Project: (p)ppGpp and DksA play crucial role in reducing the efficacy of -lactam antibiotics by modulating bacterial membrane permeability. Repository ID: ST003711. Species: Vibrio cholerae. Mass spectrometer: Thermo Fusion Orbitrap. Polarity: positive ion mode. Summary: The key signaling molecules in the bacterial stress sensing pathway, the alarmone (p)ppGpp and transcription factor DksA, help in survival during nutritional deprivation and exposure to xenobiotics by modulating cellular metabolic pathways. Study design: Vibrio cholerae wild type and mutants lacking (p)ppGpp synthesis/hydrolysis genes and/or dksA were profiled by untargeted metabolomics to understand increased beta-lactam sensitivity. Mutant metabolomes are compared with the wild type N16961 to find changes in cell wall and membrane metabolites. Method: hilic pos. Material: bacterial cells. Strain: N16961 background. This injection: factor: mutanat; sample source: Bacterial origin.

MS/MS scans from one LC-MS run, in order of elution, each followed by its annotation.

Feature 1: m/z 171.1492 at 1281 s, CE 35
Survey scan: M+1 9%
55.0544 : 32% (C4H7+) | 72.0448 : 100% (C3H6NO+ (loss of C6H13N)) | 89.0713 : 42% (C3H9N2O+ (loss of C6H10)) | 112.8964 : 19% | 171.1498 : 68% (precursor)
Annotation?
C9H19N2O+; most likely C9H18N2O as [M+H]+. No structure assigned.
Candidates for C9H18N2O [M+H]+, with the chance of each: 3-Cyclohexyl-1,1-dimethylurea, CN(C)C(=O)NC1CCCCC1 (0.25); something else (0.75)

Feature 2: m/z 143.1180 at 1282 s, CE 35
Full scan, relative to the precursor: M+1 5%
71.0607 : 32% (C3H7N2+ (loss of C4H8O)) | 71.0820 : 22% | 84.0809 : 30% (C5H10N+ (loss of C2H5NO)) | 96.0808 : 25% (C6H10N+ (loss of CH5NO)) | 125.1078 : 29% (C7H13N2+ (loss of H2O)) | 133.1384 : 24% | 143.1183 : 100% (precursor)
What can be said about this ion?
C7H15N2O+; most likely C7H14N2O as [M+H]+. No structure assigned.

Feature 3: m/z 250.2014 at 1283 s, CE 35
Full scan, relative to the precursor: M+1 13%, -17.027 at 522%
55.9307 : 6% | 57.0339 : 100% (C3H5O+) | 59.0496 : 32% (C3H7O+) | 115.0756 : 11% (C6H11O2+) | 117.0915 : 9% (C6H13O2+) | 157.1230 : 7% (C9H17O2+ (loss of C3H11NO2)) | 176.8760 : 11% | 202.9870 : 6%
What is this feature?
Tentative composition C12H28NO4+.

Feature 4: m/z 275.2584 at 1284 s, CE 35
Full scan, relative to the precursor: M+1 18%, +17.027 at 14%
57.0703 : 30% (C4H9+) | 59.0495 : 100% (C3H7O+) | 69.0702 : 5% (C5H9+) | 71.0860 : 60% (C5H11+) | 83.0859 : 4% | 85.1017 : 47% (C6H13+) | 117.0914 : 4% (C6H13O2+) | 213.0280 : 2%
Best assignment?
C16H35O3+; most likely C16H34O3 as [M+H]+. No structure assigned.
Candidates for C16H34O3 [M+H]+, with the chance of each: 1-(1-decoxypropan-2-yloxy)propan-2-ol, CCCCCCCCCCOCC(C)OCC(C)O (0.11); CC(C)CCCC(C)CCOCC(C)OCC(C)O (in silico) (0.08); something else (0.81)

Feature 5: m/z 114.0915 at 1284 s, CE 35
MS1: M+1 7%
55.0181 : 2% (C3H3O+ (loss of C3H9N)) | 55.0545 : 5% (C4H7+ (loss of C2H5NO)) | 68.0499 : 1% (C4H6N+ (loss of C2H6O)) | 69.0703 : 10% (C5H9+ (loss of CH3NO)) | 79.0547 : 13% (C6H7+ (loss of H2O + NH3)) | 95.0493 : 2% | 96.0813 : 8% (C6H10N+ (loss of H2O)) | 97.0651 : 2% (C6H9O+ (loss of NH3)) | 114.0919 : 100% (precursor)
Which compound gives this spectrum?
Composition C6H12NO+; not identified further.

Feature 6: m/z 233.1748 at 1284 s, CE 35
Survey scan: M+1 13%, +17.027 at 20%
57.0339 : 100% (C3H5O+) | 59.0495 : 46% (C3H7O+) | 87.9573 : 9% | 128.0526 : 7% | 162.1788 : 8% | 178.8883 : 7%
Annotation?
Composition C12H25O4+; not identified further.
Candidates, with the chance of each: C=CCOCC(C)OCC(C)OCC(C)O as [M+H]+ (0.05); Tetrapropylene glycol, CC(O)COC(C)COC(C)COC(C)CO as [M+H-H2O]+ (0.05); something else (0.90)

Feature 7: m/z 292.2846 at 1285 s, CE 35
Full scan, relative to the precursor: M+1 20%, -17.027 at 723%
54.0665 : 3% | 57.0338 : 6% (C3H5O+) | 57.0703 : 54% (C4H9+) | 59.0495 : 100% (C3H7O+) | 69.0703 : 3% | 71.0860 : 50% (C5H11+) | 85.1016 : 47% (C6H13+) | 99.1172 : 3% | 114.8936 : 6% | 117.0915 : 21% (C6H13O2+) | 135.1020 : 8% (C6H15O3+)
Identity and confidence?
C16H38NO3+; most likely C16H34O3 as [M+NH4]+. No structure assigned.

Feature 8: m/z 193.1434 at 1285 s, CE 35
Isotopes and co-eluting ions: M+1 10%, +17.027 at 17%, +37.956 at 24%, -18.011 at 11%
59.0495 : 100% (C3H7O+) | 89.0537 : 4% | 128.0921 : 5% | 155.1384 : 5%
What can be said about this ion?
Composition C9H21O4+; not identified further.

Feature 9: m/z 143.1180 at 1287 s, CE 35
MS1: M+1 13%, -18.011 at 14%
54.9053 : 21% | 71.0607 : 34% (C3H7N2+ (loss of C4H8O)) | 84.0810 : 22% (C5H10N+ (loss of C2H5NO)) | 103.9710 : 18% | 115.9256 : 20% | 125.1079 : 27% (C7H13N2+ (loss of H2O)) | 143.1187 : 100% (precursor)
Which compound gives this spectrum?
Composition C7H15N2O+; not identified further.
Candidates for C7H14N2O [M+H]+, with the chance of each: 3-(3-aminoprop-2-enylideneamino)butan-1-ol, CC(CCO)N=CC=CN (0.07); 1,2,3,3a,4,5,6,7-octahydropyrazolo[1,5-a]pyridin-5-ol, OC1CCN2NCCC2C1 (0.06); CCC(O)CN(C#N)CC (in silico) (0.05); something else (0.82)

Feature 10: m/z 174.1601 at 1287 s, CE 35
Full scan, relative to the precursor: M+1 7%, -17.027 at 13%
58.0654 : 15% (C3H8N+) | 70.0610 : 11% | 75.1070 : 13% | 100.0762 : 100% (C5H10NO+ (loss of C3H10N2)) | 146.1365 : 10% | 157.1344 : 12% (C8H17N2O+ (loss of NH3)) | 174.1605 : 26% (precursor)
What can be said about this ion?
C8H20N3O+; most likely C8H19N3O as [M+H]+. No structure assigned. Class: Carboxylic acids and derivatives.
Candidates for C8H19N3O [M+H]+, with the chance of each: N-[3-(3-aminopropylamino)propyl]acetamide, CC(=O)NCCCNCCCN (0.62); something else (0.38)

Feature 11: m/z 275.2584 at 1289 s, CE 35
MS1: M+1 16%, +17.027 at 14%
55.9439 : 2% | 57.0703 : 35% (C4H9+) | 59.0495 : 100% (C3H7O+) | 59.9976 : 2% | 64.0322 : 2% | 69.0702 : 4% (C5H9+) | 71.0860 : 68% (C5H11+) | 85.1017 : 49% (C6H13+) | 117.0913 : 6% (C6H13O2+) | 126.9290 : 2%
Annotation?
C16H35O3+; most likely C16H34O3 as [M+H]+. No structure assigned.
Candidates for C16H34O3 [M+H]+, with the chance of each: 1-(1-decoxypropan-2-yloxy)propan-2-ol, CCCCCCCCCCOCC(C)OCC(C)O (0.11); CC(C)CCCC(C)CCOCC(C)OCC(C)O (in silico) (0.08); something else (0.81)

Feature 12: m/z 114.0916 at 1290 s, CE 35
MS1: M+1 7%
55.0181 : 2% (C3H3O+ (loss of C3H9N)) | 55.0546 : 8% (C4H7+ (loss of C2H5NO)) | 63.9475 : 1% | 67.0545 : 2% (C5H7+ (loss of CH5NO)) | 68.0874 : 1% | 69.0703 : 12% (C5H9+ (loss of CH3NO)) | 72.0812 : 2% (C4H10N+ (loss of C2H2O)) | 79.0546 : 15% (C6H7+ (loss of H2O + NH3)) | 86.0967 : 1% (C5H12N+ (loss of CO)) | 95.0495 : 2% | 96.0812 : 7% (C6H10N+ (loss of H2O)) | 97.0654 : 2% (C6H9O+ (loss of NH3)) | 114.0919 : 100% (precursor)
What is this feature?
Composition C6H12NO+; not identified further.

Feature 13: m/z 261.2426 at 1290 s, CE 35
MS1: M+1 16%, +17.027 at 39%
57.0703 : 30% (C4H9+) | 59.0253 : 4% | 59.0495 : 100% (C3H7O+) | 67.9084 : 3% | 71.0859 : 24% (C5H11+) | 79.9530 : 4% | 85.1017 : 24% (C6H13+) | 103.0759 : 30% (C5H11O2+) | 112.8963 : 88% | 182.1662 : 4% | 189.1453 : 4% | 189.1556 : 4%
What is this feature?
C15H33O3+; most likely C15H32O3 as [M+H]+. No structure assigned.
Candidates for C15H32O3 [M+H]+, with the chance of each: 1-[2-(2-methoxyethoxy)ethoxy]decane, CCCCCCCCCCOCCOCCOC (0.45); something else (0.55)

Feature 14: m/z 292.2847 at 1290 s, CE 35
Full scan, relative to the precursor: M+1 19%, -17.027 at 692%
55.0545 : 3% | 57.0338 : 4% (C3H5O+) | 57.0703 : 56% (C4H9+) | 59.0495 : 100% (C3H7O+) | 69.0702 : 3% | 71.0860 : 46% (C5H11+) | 82.9342 : 3% | 85.1016 : 45% (C6H13+) | 99.1174 : 3% | 114.8933 : 5% | 117.0916 : 17% (C6H13O2+) | 135.1020 : 11% (C6H15O3+) | 141.1644 : 3% | 258.2973 : 3%
What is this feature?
C16H38NO3+; most likely C16H34O3 as [M+NH4]+. No structure assigned.

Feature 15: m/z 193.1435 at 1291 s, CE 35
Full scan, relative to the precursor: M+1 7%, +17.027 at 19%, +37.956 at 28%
54.0716 : 4% | 59.0495 : 100% (C3H7O+) | 97.8855 : 4% | 122.8765 : 5% | 180.0143 : 5%
Which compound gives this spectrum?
Composition C9H21O4+; not identified further.

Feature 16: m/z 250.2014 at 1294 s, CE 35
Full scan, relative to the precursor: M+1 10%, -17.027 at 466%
57.0339 : 100% (C3H5O+) | 59.0496 : 47% (C3H7O+) | 79.9868 : 7% | 99.0808 : 10% (C6H11O+) | 115.0757 : 15% (C6H11O2+) | 157.1222 : 11% (C9H17O2+ (loss of C3H11NO2)) | 233.1754 : 12% (C12H25O4+ (loss of NH3)) | 245.8206 : 9%
What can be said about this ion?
Tentative composition C12H28NO4+.

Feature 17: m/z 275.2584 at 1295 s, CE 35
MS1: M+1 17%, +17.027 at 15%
57.0703 : 38% (C4H9+) | 59.0496 : 100% (C3H7O+) | 69.0701 : 4% | 70.0115 : 2% | 71.0860 : 55% (C5H11+) | 85.1017 : 56% (C6H13+) | 114.8938 : 3% | 117.0916 : 4% (C6H13O2+) | 194.8520 : 2% | 231.2521 : 3%
What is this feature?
C16H35O3+; most likely C16H34O3 as [M+H]+. No structure assigned.
Candidates for C16H34O3 [M+H]+, with the chance of each: 1-(1-decoxypropan-2-yloxy)propan-2-ol, CCCCCCCCCCOCC(C)OCC(C)O (0.11); CC(C)CCCC(C)CCOCC(C)OCC(C)O (in silico) (0.08); something else (0.81)

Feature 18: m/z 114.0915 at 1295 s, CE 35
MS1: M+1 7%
50.9726 : 1% | 55.0182 : 2% (C3H3O+ (loss of C3H9N)) | 55.0545 : 5% (C4H7+ (loss of C2H5NO)) | 67.0545 : 2% (C5H7+ (loss of CH5NO)) | 69.0703 : 10% (C5H9+ (loss of CH3NO)) | 79.0547 : 11% (C6H7+ (loss of H2O + NH3)) | 96.0812 : 6% (C6H10N+ (loss of H2O)) | 97.0652 : 2% (C6H9O+ (loss of NH3)) | 114.0919 : 100% (precursor)
Best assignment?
Composition C6H12NO+; not identified further.

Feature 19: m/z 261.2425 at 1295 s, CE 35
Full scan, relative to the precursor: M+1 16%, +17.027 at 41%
57.0703 : 44% (C4H9+) | 59.0495 : 100% (C3H7O+) | 71.0861 : 22% (C5H11+) | 85.1014 : 17% (C6H13+) | 103.0759 : 34% (C5H11O2+) | 112.8963 : 87% | 113.0385 : 4% | 116.1177 : 5% | 204.8471 : 4%
What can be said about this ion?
C15H33O3+; most likely C15H32O3 as [M+H]+. No structure assigned.
Candidates for C15H32O3 [M+H]+, with the chance of each: 1-[2-(2-methoxyethoxy)ethoxy]decane, CCCCCCCCCCOCCOCCOC (0.45); something else (0.55)

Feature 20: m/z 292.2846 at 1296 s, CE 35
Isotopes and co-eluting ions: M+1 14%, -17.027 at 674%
57.0703 : 49% (C4H9+) | 59.0495 : 100% (C3H7O+) | 69.0702 : 4% | 71.0860 : 47% (C5H11+) | 80.0294 : 2% | 85.1017 : 39% (C6H13+) | 104.0374 : 3% | 117.0916 : 15% (C6H13O2+) | 128.8667 : 2% | 135.0503 : 3% | 135.1021 : 8% (C6H15O3+) | 135.9007 : 2% | 169.9198 : 2% | 243.9816 : 2%
Annotation?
C16H38NO3+; most likely C16H34O3 as [M+NH4]+. No structure assigned.
